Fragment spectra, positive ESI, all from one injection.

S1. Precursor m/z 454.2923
#1 95.0879=0.16
#2 96.0868=0.14
#3 99.0518=0.14
#4 102.0900=0.15 <C5H12NO+>
#5 109.1009=0.14 <C8H13+>
#6 114.9187=0.14
#7 121.1031=0.14
#8 133.0050=0.13 <C4H6O3P+>
#9 140.0988=0.14
#10 157.0811=0.17
#11 202.1083=0.14 <C9H16NO4+>
#12 205.1834=0.12
#13 222.0087=0.13
#14 257.2426=0.16
#15 258.2489=0.13
#16 282.2817=0.27
#17 282.9917=0.17
#18 286.8169=0.15
#19 291.1322=0.13
#20 295.9311=0.14
#21 312.9357=0.15
#22 313.2731=1.00 <C19H37O3+>
#23 314.1043=0.12
#24 314.2787=0.26
#25 318.9106=0.16
#26 325.1499=0.14
#27 354.3094=0.12
#28 380.0639=0.13
Annotation: LPE 16:0, C21H44NO7P, [M+H]+; lysophosphatidylethanolamine by its class-specific fragments. Branching and the place of the chain on the backbone are not determined. RT = 6.6 min

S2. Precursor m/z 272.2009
#1 72.0829=0.13
#2 79.9277=0.08
#3 81.0674=0.15
#4 91.0549=0.09 <C7H7+>
#5 98.9767=0.07
#6 130.0672=0.07
#7 130.9997=0.11
#8 147.0923=0.07
#9 153.0561=0.05
#10 157.1011=0.09 <C12H13+>
#11 159.0674=1.00
#12 160.0764=0.11 <C10H10NO+>
#13 172.0765=0.49 <C11H10NO+>
#14 173.0730=0.07
#15 175.0637=0.07
#16 180.9970=0.14
#17 184.0782=0.10
#18 185.0850=0.11
#19 186.0906=0.18 <C12H12NO+ loss of C6H14>
#20 196.0750=0.08
#21 198.0955=0.08
#22 199.1013=0.08
#23 200.0983=0.10
#24 210.1105=0.07
#25 214.1232=0.10 <C14H16NO+ loss of C4H10>
#26 228.1425=0.06
#27 267.9770=0.08
#28 272.2002=0.70 <precursor>
Annotation: Likely formula C18H25NO ([M+H]+, ion C18H26NO+). Class: Quinolines and derivatives. Confidence 0.94. RT = 6.8 min.
Possible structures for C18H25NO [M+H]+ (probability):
2-Nonylquinolin-4(1h)-One, CCCCCCCCCc1cc(=O)c2ccccc2[nH]1: 0.31
other: 0.69

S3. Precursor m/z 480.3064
#1 86.0973=0.14
#2 87.0313=0.15
#3 97.1013=0.17 <C7H13+>
#4 113.0952=0.13 <C7H13O+>
#5 120.0834=0.11
#6 121.1029=0.12
#7 131.0017=0.12
#8 137.1355=0.13
#9 139.1144=0.15
#10 149.0126=0.13
#11 158.1065=0.13
#12 175.0423=0.12
#13 179.1454=0.13
#14 180.8924=0.18
#15 184.1285=0.14
#16 193.1268=0.11
#17 202.1107=0.11
#18 231.1395=0.15
#19 265.1110=0.15
#20 269.2015=0.13
#21 296.2076=0.11
#22 297.1184=0.12
#23 299.2983=0.13
#24 304.1290=0.13
#25 339.2882=1.00 <C21H39O3+>
#26 340.2926=0.48
#27 350.0187=0.14
#28 354.9489=0.15
Annotation: Fragments are those of a lysophosphatidylethanolamine. Mass fits LPE 18:1, C23H46NO7P, as [M+H]+. RT = 6.9 min

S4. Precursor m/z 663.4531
#1 140.0681=0.07
#2 176.0680=0.07
#3 204.1282=0.07
#4 253.0424=0.07
#5 317.1413=0.06
#6 351.0537=0.06
#7 351.3145=0.06
#8 383.1384=0.19 <C22H24O4P+>
#9 439.2050=0.30 <C26H32O4P+>
#10 439.2685=0.06
#11 440.2069=0.13
#12 455.2352=0.06
#13 495.2646=1.00 <C30H40O4P+>
#14 496.2701=0.36
#15 497.2818=0.08
#16 498.2831=0.07
#17 505.4664=0.06
#18 535.5281=0.06
#19 551.2462=0.09
#20 551.3246=0.62 <C34H48O4P+>
#21 551.4003=0.06
#22 552.3336=0.25
#23 553.3357=0.11
#24 607.3883=0.44 <C38H56O4P+ loss of C4H8>
#25 608.3980=0.21
#26 609.4015=0.08
#27 645.2896=0.06
#28 663.4481=0.08 <precursor>
Annotation: Tentative: Tris(2,4-di-tert-butylphenyl)phosphate (C42H63O4P, [M+H]+), CC(C)(C)c1ccc(OP(=O)(Oc2ccc(C(C)(C)C)cc2C(C)(C)C)Oc2ccc(C(C)(C)C)cc2C(C)(C)C)c(C(C)(C)C)c1, or a close isomer. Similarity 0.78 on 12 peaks. RT = 8.7 min

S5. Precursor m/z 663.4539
#1 381.2979=0.06
#2 383.1336=0.06
#3 439.2032=0.26 <C26H32O4P+>
#4 440.2032=0.11
#5 495.2671=1.00 <C30H40O4P+>
#6 496.2691=0.40
#7 497.2683=0.11
#8 551.3291=0.74 <C34H48O4P+>
#9 552.3305=0.34
#10 553.3329=0.04
#11 607.3906=0.39 <C38H56O4P+ loss of C4H8>
#12 607.4841=0.04
#13 608.3965=0.14
#14 609.4026=0.07 <C38H58O4P+ loss of C4H6>
#15 661.4818=0.09
#16 663.4529=0.14 <precursor>
Annotation: Level 3: C42H63O4P | [M+H]+ | Tris(2,4-di-tert-butylphenyl)phosphate or isomer | CC(C)(C)c1ccc(OP(=O)(Oc2ccc(C(C)(C)C)cc2C(C)(C)C)Oc2ccc(C(C)(C)C)cc2C(C)(C)C)c(C(C)(C)C)c1. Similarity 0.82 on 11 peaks. RT = 9.2 min

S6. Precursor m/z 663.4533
#1 226.9518=0.09
#2 363.1727=0.07
#3 383.1418=0.07 <C22H24O4P+>
#4 439.2012=0.34 <C26H32O4P+>
#5 440.2088=0.09
#6 441.2078=0.05
#7 495.2644=1.00 <C30H40O4P+>
#8 496.2686=0.23
#9 497.2712=0.08
#10 498.2668=0.04
#11 551.3283=0.88 <C34H48O4P+>
#12 552.3320=0.36
#13 553.3317=0.08
#14 604.5305=0.04
#15 607.3905=0.50 <C38H56O4P+ loss of C4H8>
#16 608.3900=0.21
#17 609.3999=0.06 <C38H58O4P+ loss of C4H6>
#18 663.4509=0.17 <precursor>
Annotation: Level 2: Tris(2,4-di-tert-butylphenyl)phosphate | C42H63O4P | [M+H]+ | CC(C)(C)c1ccc(OP(=O)(Oc2ccc(C(C)(C)C)cc2C(C)(C)C)Oc2ccc(C(C)(C)C)cc2C(C)(C)C)c(C(C)(C)C)c1. Class: Organic acids and derivatives / Organic phosphoric acids and derivatives. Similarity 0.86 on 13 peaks. RT = 13.0 min

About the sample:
Species named by the depositors: Homo sapiens
Instrument: maXis
Study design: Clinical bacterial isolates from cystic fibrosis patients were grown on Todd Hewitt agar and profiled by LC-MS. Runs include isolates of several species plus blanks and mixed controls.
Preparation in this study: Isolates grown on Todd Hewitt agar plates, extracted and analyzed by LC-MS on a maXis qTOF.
Medium: Todd Hewitt agar
Material: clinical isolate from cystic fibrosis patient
Title: CF Strains Todd Hewitt Agar
Tags: Cystic fibrosis, bacterial isolates
Accession: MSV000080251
